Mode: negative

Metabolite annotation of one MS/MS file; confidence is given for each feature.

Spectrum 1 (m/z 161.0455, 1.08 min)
161.046 1.00 = C6H9O5- precursor
131.035 0.04 = C5H7O4- loss of CH2O
118.051 0.11
117.056 0.03 = C5H9O3- loss of CO2
115.040 0.05
113.024 0.06 = C5H5O3- loss of CH4O2
101.024 0.09 = C4H5O3- loss of C2H4O2
99.045 0.13 = C5H7O2- loss of CH2O3
89.024 0.02 = C3H5O3- loss of C3H4O2
87.045 0.03 = C4H7O2- loss of C2H2O3
85.029 0.05 = C4H5O2- loss of C2H4O3
74.025 0.02
73.029 0.07 = C3H5O2- loss of C3H4O3
72.993 0.16 = C2HO3- loss of C4H8O2
71.050 0.12 = C4H7O- loss of C2H2O4
71.014 0.05 = C3H3O2- loss of C3H6O3
59.014 0.07 = C2H3O2-
57.035 0.07 = C3H5O-
-> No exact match. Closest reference: sorbosonic acid, O=C(O)C(=O)C(O)C(O)C(O)CO ([M-H]- 193.0354), shifted by -31.9898 (-O2). Formula C6H10O5, [M-H]-. The scaffold is a hypothesis.

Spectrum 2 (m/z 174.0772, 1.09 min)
174.077 0.85 = C7H12NO4- precursor
130.051 0.46 = C5H8NO3- loss of C2H4O
74.025 0.13 = C2H4NO2-
72.009 1.00 = C2H2NO2-
57.035 0.12 = C3H5O-
-> C7H12NO4-; most likely C7H13NO4 as [M-H]-. No structure assigned.

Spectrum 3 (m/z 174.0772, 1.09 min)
174.077 0.92 = C7H12NO4- precursor
130.051 0.54 = C5H8NO3- loss of C2H4O
112.040 0.06 = C5H6NO2- loss of C2H6O2
84.046 0.06 = C4H6NO- loss of C3H6O3
74.025 0.21 = C2H4NO2-
72.009 1.00 = C2H2NO2-
57.035 0.12 = C3H5O-
-> C7H12NO4-; most likely C7H13NO4 as [M-H]-. No structure assigned.
